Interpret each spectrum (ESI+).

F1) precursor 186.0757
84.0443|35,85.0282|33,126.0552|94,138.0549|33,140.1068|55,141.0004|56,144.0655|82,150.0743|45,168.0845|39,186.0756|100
Ion formula C8H12NO4+; adduct and structure open. Estimated probability 1.00. Eluted at 6.4 min.
Peak formulas, by exact mass: 84.0443 = C4H6NO+; 85.0282 = C4H5O2+; 126.0552 = C6H8NO2+; 138.0549 = C7H8NO2+; 144.0655 = C6H10NO3+; 186.0756 = C8H12NO4+ precursor

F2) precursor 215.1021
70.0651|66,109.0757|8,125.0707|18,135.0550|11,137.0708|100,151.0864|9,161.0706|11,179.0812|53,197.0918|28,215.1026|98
Ion C9H15N2O4+, likely [M+H]+ of C9H14N2O4; structure open. Estimated probability 0.99. Eluted at 6.3 min.
Ranked candidates for C9H14N2O4 [M+H]+: 0.21 1-(5-methylpyrazin-2-yl)butane-1,2,3,4-tetrol, Cc1cnc(C(O)C(O)C(O)CO)cn1; 0.15 1-(6-methylpyrazin-2-yl)butane-1,2,3,4-tetrol, Cc1cncc(C(O)C(O)C(O)CO)n1; 0.03 1-(5-methylpyridazin-4-yl)butane-1,2,3,4-tetrol, Cc1cnncc1C(O)C(O)C(O)CO; 0.03 Cc1nccnc1C(O)C(O)C(O)CO (in silico); 0.58 none of these
Peak formulas, by exact mass: 70.0651 = C4H8N+; 109.0757 = C6H9N2+; 125.0707 = C6H9N2O+; 135.0550 = C7H7N2O+; 137.0708 = C7H9N2O+; 151.0864 = C8H11N2O+; 161.0706 = C9H9N2O+; 179.0812 = C9H11N2O2+; 197.0918 = C9H13N2O3+; 215.1026 = C9H15N2O4+ precursor

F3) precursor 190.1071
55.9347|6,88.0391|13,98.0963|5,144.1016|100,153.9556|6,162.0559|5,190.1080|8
Ion formula C8H16NO4+; adduct and structure open. Estimated probability 1.00. Eluted at 6.4 min.
Peak formulas, by exact mass: 88.0391 = C3H6NO2+; 98.0963 = C6H12N+; 144.1016 = C7H14NO2+; 190.1080 = C8H16NO4+ precursor

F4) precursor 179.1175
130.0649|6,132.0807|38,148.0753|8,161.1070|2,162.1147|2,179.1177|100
Ion formula C10H15N2O+; adduct and structure open. Estimated probability 1.00. Eluted at 6.4 min.
Peak formulas, by exact mass: 130.0649 = C9H8N+; 132.0807 = C9H10N+; 148.0753 = C9H10NO+; 161.1070 = C10H13N2+; 179.1177 = C10H15N2O+ precursor

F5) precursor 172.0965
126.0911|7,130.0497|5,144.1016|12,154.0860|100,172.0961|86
Ion formula C8H14NO3+; adduct and structure open. Estimated probability 1.00. Eluted at 7.1 min.
Peak formulas, by exact mass: 126.0911 = C7H12NO+; 130.0497 = C5H8NO3+; 144.1016 = C7H14NO2+; 154.0860 = C8H12NO2+; 172.0961 = C8H14NO3+ precursor

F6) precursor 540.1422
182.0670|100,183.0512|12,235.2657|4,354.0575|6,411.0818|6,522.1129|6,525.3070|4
No annotation. Eluted at 6.8 min.

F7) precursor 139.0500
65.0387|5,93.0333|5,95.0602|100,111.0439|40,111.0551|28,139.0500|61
Ion formula C6H7N2O2+; adduct and structure open. Estimated probability 1.00. Eluted at 7.0 min.
Peak formulas, by exact mass: 65.0387 = C5H5+; 95.0602 = C5H7N2+; 111.0551 = C5H7N2O+; 139.0500 = C6H7N2O2+ precursor

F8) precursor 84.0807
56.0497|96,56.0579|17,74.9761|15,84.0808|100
Ion C5H10N+, likely [M+H]+ of C5H9N; structure open. Estimated probability 0.97. Eluted at 7.3 min.
Ranked candidates for C5H9N [M+H]+: 0.18 Pentanenitrile, CCCCC#N; 0.06 2-Methylbutyronitrile, CCC(C)C#N; 0.03 1-methyl-1-azaspiro[2.2]pentane, CN1CC12CC2; 0.73 none of these
Peak formulas, by exact mass: 56.0497 = C3H6N+; 84.0808 = C5H10N+ precursor

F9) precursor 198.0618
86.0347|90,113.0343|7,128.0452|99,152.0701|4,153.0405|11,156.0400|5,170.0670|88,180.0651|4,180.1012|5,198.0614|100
Ion C6H8N5O3+, likely [M+H]+ of C6H7N5O3; structure open. Estimated probability 0.95. Eluted at 6.8 min.
Peak formulas, by exact mass: 113.0343 = C4H5N2O2+; 128.0452 = C4H6N3O2+; 153.0405 = C5H5N4O2+; 156.0400 = C5H6N3O3+; 170.0670 = C5H8N5O2+; 198.0614 = C6H8N5O3+ precursor

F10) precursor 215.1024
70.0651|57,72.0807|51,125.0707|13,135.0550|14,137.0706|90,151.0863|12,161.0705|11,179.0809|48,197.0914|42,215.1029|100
Ion C9H15N2O4+, likely [M+H]+ of C9H14N2O4; structure open. Estimated probability 0.98. Eluted at 6.5 min.
Ranked candidates for C9H14N2O4 [M+H]+: 0.21 1-(5-methylpyrazin-2-yl)butane-1,2,3,4-tetrol, Cc1cnc(C(O)C(O)C(O)CO)cn1; 0.15 1-(6-methylpyrazin-2-yl)butane-1,2,3,4-tetrol, Cc1cncc(C(O)C(O)C(O)CO)n1; 0.03 1-(5-methylpyridazin-4-yl)butane-1,2,3,4-tetrol, Cc1cnncc1C(O)C(O)C(O)CO; 0.03 Cc1nccnc1C(O)C(O)C(O)CO (in silico); 0.58 none of these
Peak formulas, by exact mass: 70.0651 = C4H8N+; 72.0807 = C4H10N+; 125.0707 = C6H9N2O+; 135.0550 = C7H7N2O+; 137.0706 = C7H9N2O+; 151.0863 = C8H11N2O+; 161.0705 = C9H9N2O+; 179.0809 = C9H11N2O2+; 197.0914 = C9H13N2O3+; 215.1029 = C9H15N2O4+ precursor

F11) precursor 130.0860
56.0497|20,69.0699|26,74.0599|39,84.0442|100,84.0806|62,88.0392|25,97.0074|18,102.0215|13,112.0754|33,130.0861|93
Ion formula C6H12NO2+; adduct and structure open. Likely class: Carboxylic acids and derivatives. Estimated probability 1.00. Eluted at 6.3 min.
Peak formulas, by exact mass: 56.0497 = C3H6N+; 69.0699 = C5H9+; 74.0599 = C3H8NO+; 84.0442 = C4H6NO+; 84.0806 = C5H10N+; 88.0392 = C3H6NO2+; 112.0754 = C6H10NO+; 130.0861 = C6H12NO2+ precursor

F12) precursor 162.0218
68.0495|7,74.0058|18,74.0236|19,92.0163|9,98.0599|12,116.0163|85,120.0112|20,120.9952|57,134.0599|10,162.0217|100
Ion formula C5H8NO3S+; adduct and structure open. Estimated probability 1.00. Eluted at 6.9 min.
Peak formulas, by exact mass: 68.0495 = C4H6N+; 74.0058 = C2H4NS+; 74.0236 = C2H4NO2+; 92.0163 = C2H6NOS+; 98.0599 = C5H8NO+; 116.0163 = C4H6NOS+; 120.0112 = C3H6NO2S+; 120.9952 = C3H5O3S+; 162.0217 = C5H8NO3S+ precursor

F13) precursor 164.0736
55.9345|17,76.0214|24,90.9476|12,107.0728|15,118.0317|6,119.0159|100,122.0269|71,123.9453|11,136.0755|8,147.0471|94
Ion formula C6H14NO2S+; adduct and structure open. Likely class: Carboxylic acids and derivatives. Estimated probability 0.97. Eluted at 6.3 min.
Peak formulas, by exact mass: 76.0214 = C2H6NS+; 118.0317 = C4H8NOS+; 119.0159 = C4H7O2S+; 122.0269 = C3H8NO2S+; 147.0471 = C6H11O2S+

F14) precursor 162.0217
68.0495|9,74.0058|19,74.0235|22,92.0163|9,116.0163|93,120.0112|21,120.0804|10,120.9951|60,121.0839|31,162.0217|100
Ion formula C5H8NO3S+; adduct and structure open. Estimated probability 1.00. Eluted at 7.3 min.
Peak formulas, by exact mass: 68.0495 = C4H6N+; 74.0058 = C2H4NS+; 74.0235 = C2H4NO2+; 92.0163 = C2H6NOS+; 116.0163 = C4H6NOS+; 120.0112 = C3H6NO2S+; 120.9951 = C3H5O3S+; 162.0217 = C5H8NO3S+ precursor

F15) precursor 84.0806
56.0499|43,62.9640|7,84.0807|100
Ion formula C5H10N+; adduct and structure open. Estimated probability 1.00. Eluted at 6.6 min.
Peak formulas, by exact mass: 56.0499 = C3H6N+; 84.0807 = C5H10N+ precursor

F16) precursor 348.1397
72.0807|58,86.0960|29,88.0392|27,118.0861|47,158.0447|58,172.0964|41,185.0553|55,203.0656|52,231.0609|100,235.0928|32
Ion C13H22N3O8+, likely [M+H]+ of C13H21N3O8; structure open. Estimated probability 0.96. Eluted at 6.9 min.
Ranked candidates for C13H21N3O8 [M+H]+: 0.47 Asp-Asp-Val, CC(C)C(NC(=O)C(CC(=O)O)NC(=O)C(N)CC(=O)O)C(=O)O; 0.53 none of these
Peak formulas, by exact mass: 72.0807 = C4H10N+; 86.0960 = C5H12N+; 88.0392 = C3H6NO2+; 118.0861 = C5H12NO2+; 158.0447 = C6H8NO4+; 172.0964 = C8H14NO3+; 185.0553 = C7H9N2O4+; 203.0656 = C7H11N2O5+; 231.0609 = C8H11N2O6+; 235.0928 = C8H15N2O6+

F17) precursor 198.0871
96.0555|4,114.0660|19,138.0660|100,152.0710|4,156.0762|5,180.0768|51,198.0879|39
Ion C8H12N3O3+, likely [M+H]+ of C8H11N3O3; structure open. Estimated probability 0.96. Eluted at 6.6 min.
Ranked candidates for C8H11N3O3 [M+H]+: 0.49 3-(2-acetamido-1H-imidazol-5-yl)propanoic acid, CC(=O)Nc1ncc(CCC(=O)O)[nH]1; 0.51 none of these
Peak formulas, by exact mass: 96.0555 = C4H6N3+; 114.0660 = C4H8N3O+; 138.0660 = C6H8N3O+; 156.0762 = C6H10N3O2+; 180.0768 = C8H10N3O2+; 198.0879 = C8H12N3O3+ precursor

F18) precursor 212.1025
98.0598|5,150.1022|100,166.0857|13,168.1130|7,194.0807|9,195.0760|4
Ion C9H14N3O3+, likely [M+H]+ of C9H13N3O3; structure open. Estimated probability 0.79. Eluted at 6.5 min.
Ranked candidates for C9H13N3O3 [M+H]+: 0.31 N-Acetyl-3-methylhistidine, CC(=O)NC(Cc1cncn1C)C(=O)O; 0.04 3-(1H-imidazol-5-yl)-2-(2-oxopropylamino)propanoic acid, CC(=O)CNC(Cc1cnc[nH]1)C(=O)O; 0.65 none of these
Peak formulas, by exact mass: 98.0598 = C5H8NO+; 150.1022 = C8H12N3+; 168.1130 = C8H14N3O+; 195.0760 = C9H11N2O3+

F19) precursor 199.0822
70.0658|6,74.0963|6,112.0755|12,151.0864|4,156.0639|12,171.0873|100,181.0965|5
Ion C7H11N4O3+, likely [M+H]+ of C7H10N4O3; structure open. Estimated probability 0.96. Eluted at 6.8 min.
Ranked candidates for C7H10N4O3 [M+H]+: 0.22 6-Amino-5-(N-methylformylamino)-1-methyluracil, CN(C=O)c1c(N)n(C)c(=O)[nH]c1=O; 0.78 none of these
Peak formulas, by exact mass: 70.0658 = C4H8N+; 112.0755 = C6H10NO+; 156.0639 = C5H8N4O2+•; 171.0873 = C6H11N4O2+

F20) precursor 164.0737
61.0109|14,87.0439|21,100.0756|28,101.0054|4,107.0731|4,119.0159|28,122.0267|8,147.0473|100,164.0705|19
Ion formula C6H14NO2S+; adduct and structure open. Estimated probability 0.99. Eluted at 6.6 min.
Peak formulas, by exact mass: 61.0109 = C2H5S+; 87.0439 = C4H7O2+; 100.0756 = C5H10NO+; 101.0054 = C4H5OS+; 119.0159 = C4H7O2S+; 122.0267 = C3H8NO2S+; 147.0473 = C6H11O2S+

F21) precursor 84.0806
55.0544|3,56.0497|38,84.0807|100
Ion formula C5H10N+; adduct and structure open. Estimated probability 1.00. Eluted at 6.8 min.
Peak formulas, by exact mass: 55.0544 = C4H7+; 56.0497 = C3H6N+; 84.0807 = C5H10N+ precursor

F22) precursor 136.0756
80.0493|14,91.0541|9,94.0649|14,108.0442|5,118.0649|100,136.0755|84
Ion formula C8H10NO+; adduct and structure open. Estimated probability 1.00. Eluted at 7.2 min.
Peak formulas, by exact mass: 80.0493 = C5H6N+; 91.0541 = C7H7+; 94.0649 = C6H8N+; 108.0442 = C6H6NO+; 118.0649 = C8H8N+; 136.0755 = C8H10NO+ precursor

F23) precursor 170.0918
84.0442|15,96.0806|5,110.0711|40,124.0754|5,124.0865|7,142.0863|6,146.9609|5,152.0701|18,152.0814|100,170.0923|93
Ion C7H12N3O2+, likely [M+H]+ of C7H11N3O2; structure open. Estimated probability 0.91. Eluted at 6.7 min.
Peak formulas, by exact mass: 84.0442 = C4H6NO+; 96.0806 = C6H10N+; 110.0711 = C5H8N3+; 124.0865 = C6H10N3+; 152.0814 = C7H10N3O+; 170.0923 = C7H12N3O2+ precursor

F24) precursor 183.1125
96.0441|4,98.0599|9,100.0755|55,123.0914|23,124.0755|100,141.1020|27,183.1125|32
Ion formula C9H15N2O2+; adduct and structure open. Estimated probability 0.97. Eluted at 7.0 min.
Ranked candidates for C9H14N2O2 [M+H]+: 0.09 CC(=O)NCCCN1CC=CC1=O (in silico); 0.04 CC#CC(=O)NCCCNC(C)=O (in silico); 0.87 none of these
Peak formulas, by exact mass: 96.0441 = C5H6NO+; 98.0599 = C5H8NO+; 100.0755 = C5H10NO+; 123.0914 = C7H11N2+; 124.0755 = C7H10NO+; 141.1020 = C7H13N2O+; 183.1125 = C9H15N2O2+ precursor

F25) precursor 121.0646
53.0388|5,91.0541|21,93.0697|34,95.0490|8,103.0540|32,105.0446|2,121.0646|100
Ion formula C8H9O+; adduct and structure open. May be an in-source fragment. Estimated probability 1.00. Eluted at 6.7 min.
Peak formulas, by exact mass: 53.0388 = C4H5+; 91.0541 = C7H7+; 93.0697 = C7H9+; 95.0490 = C6H7O+; 103.0540 = C8H7+; 121.0646 = C8H9O+ precursor

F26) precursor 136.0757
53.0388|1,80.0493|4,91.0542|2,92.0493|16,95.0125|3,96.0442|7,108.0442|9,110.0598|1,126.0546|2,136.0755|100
Ion formula probably C8H10NO+. Estimated probability 0.67. Eluted at 6.7 min.
Peak formulas, by exact mass: 53.0388 = C4H5+; 80.0493 = C5H6N+; 91.0542 = C7H7+; 92.0493 = C6H6N+; 96.0442 = C5H6NO+; 108.0442 = C6H6NO+; 110.0598 = C6H8NO+; 136.0755 = C8H10NO+ precursor

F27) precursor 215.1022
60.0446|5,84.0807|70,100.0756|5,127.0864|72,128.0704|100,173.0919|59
Ion formula C9H15N2O4+; adduct and structure open. Likely class: Carboxylic acids and derivatives. Estimated probability 1.00. Eluted at 6.8 min.
Peak formulas, by exact mass: 60.0446 = C2H6NO+; 84.0807 = C5H10N+; 100.0756 = C5H10NO+; 127.0864 = C6H11N2O+; 128.0704 = C6H10NO2+; 173.0919 = C7H13N2O3+

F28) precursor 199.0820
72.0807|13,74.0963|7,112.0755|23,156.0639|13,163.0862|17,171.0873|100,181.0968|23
Ion C7H11N4O3+, likely [M+H]+ of C7H10N4O3; structure open. Likely class: Diazines. Estimated probability 0.93. Eluted at 7.0 min.
Ranked candidates for C7H10N4O3 [M+H]+: 0.22 6-Amino-5-(N-methylformylamino)-1-methyluracil, CN(C=O)c1c(N)n(C)c(=O)[nH]c1=O; 0.78 none of these
Peak formulas, by exact mass: 72.0807 = C4H10N+; 112.0755 = C6H10NO+; 156.0639 = C5H8N4O2+•; 171.0873 = C6H11N4O2+

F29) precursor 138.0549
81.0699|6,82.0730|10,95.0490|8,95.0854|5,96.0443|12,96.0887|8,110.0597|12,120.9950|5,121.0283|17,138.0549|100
Ion formula C7H8NO2+; adduct and structure open. Estimated probability 0.95. Eluted at 6.4 min.
Peak formulas, by exact mass: 95.0490 = C6H7O+; 96.0443 = C5H6NO+; 110.0597 = C6H8NO+; 121.0283 = C7H5O2+; 138.0549 = C7H8NO2+ precursor

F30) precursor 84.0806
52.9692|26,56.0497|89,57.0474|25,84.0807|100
Ion C5H10N+, likely [M+H]+ of C5H9N; structure open. Estimated probability 0.91. Eluted at 6.3 min.
Ranked candidates for C5H9N [M+H]+: 0.18 Pentanenitrile, CCCCC#N; 0.06 2-Methylbutyronitrile, CCC(C)C#N; 0.04 1-methyl-1-azaspiro[2.2]pentane, CN1CC12CC2; 0.72 none of these
Peak formulas, by exact mass: 56.0497 = C3H6N+; 84.0807 = C5H10N+ precursor

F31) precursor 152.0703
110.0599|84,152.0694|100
Ion formula C8H10NO2+; adduct and structure open. Estimated probability 1.00. Eluted at 7.1 min.
Peak formulas, by exact mass: 110.0599 = C6H8NO+; 152.0694 = C8H10NO2+ precursor

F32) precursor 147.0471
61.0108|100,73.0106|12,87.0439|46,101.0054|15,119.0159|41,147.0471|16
Ion formula probably C6H11O2S+. Estimated probability 0.90. Eluted at 6.6 min.
Peak formulas, by exact mass: 61.0108 = C2H5S+; 73.0106 = C3H5S+; 87.0439 = C4H7O2+; 101.0054 = C4H5OS+; 119.0159 = C4H7O2S+; 147.0471 = C6H11O2S+ precursor

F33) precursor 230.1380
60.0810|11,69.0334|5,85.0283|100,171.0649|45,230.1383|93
Fragments are those of a acylcarnitine. Mass fits CAR 4:1, C11H19NO4, as [M+H]+. Eluted at 7.0 min.
Peak formulas, by exact mass: 60.0810 = C3H10N+; 69.0334 = C4H5O+; 85.0283 = C4H5O2+; 171.0649 = C8H11O4+; 230.1383 = C11H20NO4+ precursor

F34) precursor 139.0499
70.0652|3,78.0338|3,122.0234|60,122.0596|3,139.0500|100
Ion formula C6H7N2O2+; adduct and structure open. Estimated probability 1.00. Eluted at 6.8 min.
Peak formulas, by exact mass: 78.0338 = C5H4N+; 122.0234 = C6H4NO2+; 139.0500 = C6H7N2O2+ precursor

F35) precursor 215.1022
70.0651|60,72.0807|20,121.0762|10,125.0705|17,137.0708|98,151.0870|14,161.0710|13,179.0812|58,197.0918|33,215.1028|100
Ion C9H15N2O4+, likely [M+H]+ of C9H14N2O4; structure open. Estimated probability 0.99. Eluted at 6.4 min.
Ranked candidates for C9H14N2O4 [M+H]+: 0.21 1-(5-methylpyrazin-2-yl)butane-1,2,3,4-tetrol, Cc1cnc(C(O)C(O)C(O)CO)cn1; 0.15 1-(6-methylpyrazin-2-yl)butane-1,2,3,4-tetrol, Cc1cncc(C(O)C(O)C(O)CO)n1; 0.03 1-(5-methylpyridazin-4-yl)butane-1,2,3,4-tetrol, Cc1cnncc1C(O)C(O)C(O)CO; 0.03 Cc1nccnc1C(O)C(O)C(O)CO (in silico); 0.58 none of these
Peak formulas, by exact mass: 70.0651 = C4H8N+; 72.0807 = C4H10N+; 121.0762 = C7H9N2+; 125.0705 = C6H9N2O+; 137.0708 = C7H9N2O+; 151.0870 = C8H11N2O+; 161.0710 = C9H9N2O+; 179.0812 = C9H11N2O2+; 197.0918 = C9H13N2O3+; 215.1028 = C9H15N2O4+ precursor

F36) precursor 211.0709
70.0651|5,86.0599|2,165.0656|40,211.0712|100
Ion C9H11N2O4+, likely [M+H]+ of C9H10N2O4; structure open. Estimated probability 0.98. Eluted at 7.2 min.
Peak formulas, by exact mass: 70.0651 = C4H8N+; 86.0599 = C4H8NO+; 165.0656 = C8H9N2O2+; 211.0712 = C9H11N2O4+ precursor

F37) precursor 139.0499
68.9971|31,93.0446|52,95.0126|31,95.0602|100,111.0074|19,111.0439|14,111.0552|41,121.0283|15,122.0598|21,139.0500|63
Ion C6H7N2O2+, likely [M+H]+ of C6H6N2O2; structure open. Estimated probability 0.94. Eluted at 7.1 min.
Peak formulas, by exact mass: 68.9971 = C3HO2+; 93.0446 = C5H5N2+; 95.0126 = C5H3O2+; 95.0602 = C5H7N2+; 111.0552 = C5H7N2O+; 139.0500 = C6H7N2O2+ precursor

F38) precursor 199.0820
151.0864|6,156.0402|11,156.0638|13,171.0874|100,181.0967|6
Ion C7H11N4O3+, likely [M+H]+ of C7H10N4O3; structure open. Estimated probability 0.96. Eluted at 6.9 min.
Ranked candidates for C7H10N4O3 [M+H]+: 0.22 6-Amino-5-(N-methylformylamino)-1-methyluracil, CN(C=O)c1c(N)n(C)c(=O)[nH]c1=O; 0.78 none of these
Peak formulas, by exact mass: 156.0402 = C5H6N3O3+; 156.0638 = C5H8N4O2+•; 171.0874 = C6H11N4O2+

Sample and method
Species: Homo sapiens
This injection: material: urine; method: LC-MS/MS positive, data-dependent MS2 setting IE2; treatment: smokers
Dataset: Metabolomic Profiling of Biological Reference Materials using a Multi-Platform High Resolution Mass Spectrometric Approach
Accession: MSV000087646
